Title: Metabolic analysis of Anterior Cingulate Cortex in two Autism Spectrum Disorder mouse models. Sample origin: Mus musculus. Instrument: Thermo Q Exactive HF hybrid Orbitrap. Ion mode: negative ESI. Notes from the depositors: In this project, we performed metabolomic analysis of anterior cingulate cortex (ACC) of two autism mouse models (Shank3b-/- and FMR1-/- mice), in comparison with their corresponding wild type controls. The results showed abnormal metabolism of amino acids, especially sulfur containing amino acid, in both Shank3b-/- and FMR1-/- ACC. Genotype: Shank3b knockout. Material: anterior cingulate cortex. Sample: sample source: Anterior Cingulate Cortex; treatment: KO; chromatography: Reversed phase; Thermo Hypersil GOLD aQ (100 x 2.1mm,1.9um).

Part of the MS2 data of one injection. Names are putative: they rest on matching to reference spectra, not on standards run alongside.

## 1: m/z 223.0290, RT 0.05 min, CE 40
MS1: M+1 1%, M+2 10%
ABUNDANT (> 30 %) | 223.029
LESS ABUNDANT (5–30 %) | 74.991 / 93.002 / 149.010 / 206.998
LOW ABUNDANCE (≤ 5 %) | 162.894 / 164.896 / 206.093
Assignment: Formula only (level 4): ion C7H11O6S-; adduct uncertain.
Fragment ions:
223.029 precursor
206.998 C6H7O6S- loss of CH4
149.010 C4H5O6- loss of C3H6S
93.002 C2H5O2S-
74.991 C2H3OS-

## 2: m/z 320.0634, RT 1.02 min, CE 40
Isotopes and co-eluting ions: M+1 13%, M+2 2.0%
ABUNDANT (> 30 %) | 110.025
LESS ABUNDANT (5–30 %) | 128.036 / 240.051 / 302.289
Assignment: Ion C11H14NO10-, likely [M-H]- of C11H15NO10; structure open. Estimated probability 0.98.
Fragment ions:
128.036 C5H6NO3-
110.025 C5H4NO2-
Structure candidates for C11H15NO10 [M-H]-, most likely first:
O=C(O)CCC(NC(=O)CC(O)(CC(=O)O)C(=O)O)C(=O)O (0.47)
O=C(O)CCC(NC(=O)C(O)(CC(=O)O)CC(=O)O)C(=O)O (0.30)
none of these (0.23)

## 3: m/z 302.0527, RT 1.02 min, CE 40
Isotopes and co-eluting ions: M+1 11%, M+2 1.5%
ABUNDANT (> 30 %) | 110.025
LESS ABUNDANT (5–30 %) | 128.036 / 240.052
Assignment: Ion C11H12NO9-, likely [M-H]- of C11H13NO9; structure open. Class: Carboxylic acids and derivatives. Estimated probability 0.98.
Fragment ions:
240.052 C10H10NO6- loss of CH2O3
128.036 C5H6NO3-
110.025 C5H4NO2-
Structure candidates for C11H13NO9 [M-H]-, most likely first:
O=C(O)CCC(C(=O)O)N1C(=O)CC(O)(CC(=O)O)C1=O (0.12)
O=C(O)C=C(CC(=O)NC(CCC(=O)O)C(=O)O)C(=O)O (in silico) (0.11)
none of these (0.77)

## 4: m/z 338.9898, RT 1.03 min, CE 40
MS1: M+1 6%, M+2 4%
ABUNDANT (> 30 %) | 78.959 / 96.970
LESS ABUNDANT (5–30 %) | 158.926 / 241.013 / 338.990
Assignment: Ion C6H13O12P2-, likely [M-H]- of C6H14O12P2; structure open. Class: Organooxygen compounds. Estimated probability 0.99.
Fragment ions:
338.990 precursor
241.013 C6H10O8P- loss of H3PO4
96.970 H2O4P-
78.959 O3P-
Structure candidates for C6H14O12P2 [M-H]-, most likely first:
Fosfructose, O=P(O)(O)OCC1OC(O)(COP(=O)(O)O)C(O)C1O (0.30)
1,6-di-O-phosphono-fructose, O=C(COP(=O)(O)O)C(O)C(O)C(O)COP(=O)(O)O (0.14)
Fructose 2,6-bisphosphate, O=P(O)(O)OCC1OC(CO)(OP(=O)(O)O)C(O)C1O (0.13)
none of these (0.43)

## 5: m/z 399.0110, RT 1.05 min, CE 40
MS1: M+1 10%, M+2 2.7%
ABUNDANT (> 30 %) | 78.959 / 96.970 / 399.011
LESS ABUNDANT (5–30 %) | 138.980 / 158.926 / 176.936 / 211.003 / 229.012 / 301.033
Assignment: Ion C8H17O14P2-, likely [M-H]- of C8H18O14P2; structure open. Estimated probability 0.97.
Fragment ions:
399.011 precursor
211.003 C5H8O7P-
138.980 C2H4O5P-
96.970 H2O4P-
78.959 O3P-
Structure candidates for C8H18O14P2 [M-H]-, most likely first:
O=C(C(O)C(O)COP(=O)(O)O)C(O)C(O)C(O)COP(=O)(O)O (in silico) (0.19)
O=P(O)(O)OCC(O)C(O)C1OC(OP(=O)(O)O)C(O)C(O)C1O (0.04)
none of these (0.77)

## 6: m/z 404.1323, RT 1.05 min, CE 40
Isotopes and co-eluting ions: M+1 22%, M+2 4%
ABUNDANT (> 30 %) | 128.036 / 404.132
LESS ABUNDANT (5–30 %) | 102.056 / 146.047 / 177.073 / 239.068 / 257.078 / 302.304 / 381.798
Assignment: Ion C15H22N3O10-, likely [M-H]- of C15H23N3O10; structure open. Class: Carboxylic acids and derivatives. Estimated probability 0.97.
Fragment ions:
404.132 precursor
239.068 C10H11N2O5-
146.047 C5H8NO4-
128.036 C5H6NO3-
102.056 C4H8NO2-
Structure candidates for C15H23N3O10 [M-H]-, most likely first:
H-Glu-Glu-Glu-OH, NC(CCC(=O)O)C(=O)NC(CCC(=O)O)C(=O)NC(CCC(=O)O)C(=O)O (0.25)
H-gamma-Glu-gamma-Glu-Glu-OH, NC(CCC(=O)NC(CCC(=O)NC(CCC(=O)O)C(=O)O)C(=O)O)C(=O)O (0.18)
NC(CCC(=O)NC(CCC(=O)O)C(=O)NC(CCC(=O)O)C(=O)O)C(=O)O (0.09)
NC(CCC(=O)O)C(=O)NC(CCC(=O)NC(CCC(=O)O)C(=O)O)C(=O)O (0.04)
NC(CCC(=O)O)C(=O)OC(=O)CCC(N)C(=O)OC(=O)C(N)CCC(=O)O (0.04)
none of these (0.40)

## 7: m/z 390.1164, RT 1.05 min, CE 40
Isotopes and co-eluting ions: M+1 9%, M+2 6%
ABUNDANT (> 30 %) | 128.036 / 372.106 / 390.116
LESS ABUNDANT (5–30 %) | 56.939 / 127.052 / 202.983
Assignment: Tentative composition C14H20N3O10-. Estimated probability 0.55.
Fragment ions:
390.116 precursor
372.106 C14H18N3O9- loss of H2O
202.983 C4HN3O7-•
128.036 C5H6NO3-
127.052 C5H7N2O2-

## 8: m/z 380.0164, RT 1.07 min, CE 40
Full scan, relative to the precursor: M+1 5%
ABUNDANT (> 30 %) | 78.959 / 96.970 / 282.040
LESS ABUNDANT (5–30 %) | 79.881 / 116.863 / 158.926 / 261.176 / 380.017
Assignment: The ion is C8H16NO12P2-. Class: Organooxygen compounds. Estimated probability 0.98.
Fragment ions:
380.017 precursor
282.040 C8H13NO8P- loss of H3PO4
96.970 H2O4P-
78.959 O3P-

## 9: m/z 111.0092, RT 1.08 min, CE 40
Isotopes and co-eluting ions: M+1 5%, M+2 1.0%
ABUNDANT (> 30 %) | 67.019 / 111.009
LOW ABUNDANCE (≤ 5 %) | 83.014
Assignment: The ion is C5H3O3-. Estimated probability 1.00.
Fragment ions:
111.009 precursor
83.014 C4H3O2- loss of CO
67.019 C4H3O- loss of CO2

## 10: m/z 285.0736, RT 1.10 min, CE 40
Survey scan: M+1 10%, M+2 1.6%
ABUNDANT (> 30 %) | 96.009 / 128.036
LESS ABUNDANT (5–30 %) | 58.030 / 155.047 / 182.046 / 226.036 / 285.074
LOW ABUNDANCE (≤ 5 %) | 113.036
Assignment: The ion is C11H13N2O7-. Class: Carboxylic acids and derivatives. Estimated probability 1.00.
Fragment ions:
285.074 precursor
226.036 C9H8NO6- loss of C2H5NO
182.046 C8H8NO4-
155.047 C6H7N2O3-
128.036 C5H6NO3-
113.036 C4H5N2O2-
96.009 C4H2NO2-
58.030 C2H4NO-

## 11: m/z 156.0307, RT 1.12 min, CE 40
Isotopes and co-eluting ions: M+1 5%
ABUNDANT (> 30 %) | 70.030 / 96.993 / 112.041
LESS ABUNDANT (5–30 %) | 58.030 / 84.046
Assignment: The ion is C6H6NO4-. Estimated probability 1.00.
Fragment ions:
112.041 C5H6NO2- loss of CO2
96.993 C4HO3- loss of C2H5NO
84.046 C4H6NO- loss of C2O3
70.030 C3H4NO- loss of C3H2O3
58.030 C2H4NO- loss of C4H2O3

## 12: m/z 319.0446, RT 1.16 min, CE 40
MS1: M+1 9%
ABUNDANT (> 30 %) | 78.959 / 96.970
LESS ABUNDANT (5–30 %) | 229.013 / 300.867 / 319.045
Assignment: Ion C8H16O11P-, likely [M-H]- of C8H17O11P; structure open. Class: Organooxygen compounds. Estimated probability 0.99.
Fragment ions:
319.045 precursor
229.013 C5H10O8P- loss of C3H6O3
96.970 H2O4P-
78.959 O3P-
Structure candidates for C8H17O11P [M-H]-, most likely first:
O=C(C(O)C(O)COP(=O)(O)O)C(O)C(O)C(O)CO (in silico) (0.09)
O=P(O)(O)OC1OC(C(O)C(O)CO)C(O)C(O)C1O (0.04)
none of these (0.87)

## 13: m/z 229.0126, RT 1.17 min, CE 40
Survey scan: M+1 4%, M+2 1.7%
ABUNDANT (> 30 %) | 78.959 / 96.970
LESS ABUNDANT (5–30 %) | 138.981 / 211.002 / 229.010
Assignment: The ion is C5H10O8P-. Estimated probability 1.00.
Fragment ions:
229.010 precursor
211.002 C5H8O7P- loss of H2O
138.981 C2H4O5P- loss of C3H6O3
96.970 H2O4P-
78.959 O3P-

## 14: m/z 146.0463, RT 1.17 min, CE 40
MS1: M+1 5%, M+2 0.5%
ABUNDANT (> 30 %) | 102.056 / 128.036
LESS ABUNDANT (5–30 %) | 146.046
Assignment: The ion is C5H8NO4-. Class: Carboxylic acids and derivatives. Estimated probability 1.00.
Fragment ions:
146.046 precursor
128.036 C5H6NO3- loss of H2O
102.056 C4H8NO2- loss of CO2

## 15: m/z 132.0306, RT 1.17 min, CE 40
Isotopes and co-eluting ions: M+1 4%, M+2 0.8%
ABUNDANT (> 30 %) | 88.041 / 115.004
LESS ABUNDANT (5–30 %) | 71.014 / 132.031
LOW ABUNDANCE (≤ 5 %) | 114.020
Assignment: The ion is C4H6NO4-. Class: Carboxylic acids and derivatives. Estimated probability 1.00.
Fragment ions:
132.031 precursor
115.004 C4H3O4- loss of NH3
114.020 C4H4NO3- loss of H2O
88.041 C3H6NO2- loss of CO2
71.014 C3H3O2- loss of CH3NO2

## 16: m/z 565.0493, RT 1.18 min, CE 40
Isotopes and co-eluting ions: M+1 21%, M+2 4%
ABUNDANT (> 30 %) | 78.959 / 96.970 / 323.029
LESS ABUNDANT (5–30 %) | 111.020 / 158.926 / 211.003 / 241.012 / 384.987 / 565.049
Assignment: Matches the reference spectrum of Uridine diphosphate glucose. Formula C15H24N2O17P2, ion [M-H]-, structure C1(O)C(OP(=O)(O)OP(=O)(O)OCC2OC(n3ccc(=O)[nH]c3=O)C(O)C2O)OC(CO)C(O)C1O. Stereochemistry is not determined.
Fragment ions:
565.049 precursor
384.987 C9H11N2O11P2-
323.029 C9H12N2O9P-
211.003 C5H8O7P-
111.020 C4H3N2O2-
96.970 H2O4P-
78.959 O3P-

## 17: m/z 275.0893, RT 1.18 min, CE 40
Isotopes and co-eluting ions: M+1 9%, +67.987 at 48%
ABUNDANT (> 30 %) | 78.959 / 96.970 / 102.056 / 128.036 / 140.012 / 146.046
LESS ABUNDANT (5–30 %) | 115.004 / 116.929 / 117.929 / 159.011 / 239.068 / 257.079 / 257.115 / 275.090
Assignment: The ion is C10H15N2O7-. Class: Carboxylic acids and derivatives. Estimated probability 1.00.
Fragment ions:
275.090 precursor
257.079 C10H13N2O6- loss of H2O
239.068 C10H11N2O5- loss of 2 H2O
146.046 C5H8NO4-
140.012 C6H4O4-•
128.036 C5H6NO3-
115.004 C4H3O4-
102.056 C4H8NO2-

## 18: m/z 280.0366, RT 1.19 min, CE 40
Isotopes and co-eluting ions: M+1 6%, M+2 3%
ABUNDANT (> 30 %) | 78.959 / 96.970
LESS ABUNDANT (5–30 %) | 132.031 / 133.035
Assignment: Level 4: C5H16NO8P2-.
Fragment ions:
132.031 C4H6NO4-
96.970 H2O4P-
78.959 O3P-

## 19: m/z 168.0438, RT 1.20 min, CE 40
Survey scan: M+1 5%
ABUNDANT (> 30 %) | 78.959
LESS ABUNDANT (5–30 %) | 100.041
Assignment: Ion C4H11NO4P-, likely [M-H]- of C4H12NO4P; structure open. Class: Organic phosphoric acids and derivatives. Estimated probability 0.98.
Fragment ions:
78.959 O3P- loss of C4H11NO
Structure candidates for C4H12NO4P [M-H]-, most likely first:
Demanyl phosphate, CN(C)CCOP(=O)(O)O (0.34)
2-(ethylamino)ethyl dihydrogen phosphate, CCNCCOP(=O)(O)O (0.05)
none of these (0.61)

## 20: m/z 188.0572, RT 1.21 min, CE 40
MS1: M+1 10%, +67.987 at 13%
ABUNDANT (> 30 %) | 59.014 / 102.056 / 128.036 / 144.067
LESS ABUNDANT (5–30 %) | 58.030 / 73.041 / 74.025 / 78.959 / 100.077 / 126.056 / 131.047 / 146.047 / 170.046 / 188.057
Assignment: C7H11NO5, seen as [M-H]-. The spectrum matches N-acetyl-dl-glutamic acid, CC(=O)NC(CCC(=O)O)C(=O)O (MSI level 2). Compound class: Carboxylic acids and derivatives.
Fragment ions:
188.057 precursor
170.046 C7H8NO4- loss of H2O
146.047 C5H8NO4- loss of C2H2O
144.067 C6H10NO3- loss of CO2
128.036 C5H6NO3- (*CC(NC(C)=O)C(=O)O)
126.056 C6H8NO2- loss of CH2O3
102.056 C4H8NO2- loss of C3H2O3
100.077 C5H10NO- loss of C2O4
59.014 C2H3O2- acetate or sugar cross-ring ion
58.030 C2H4NO-
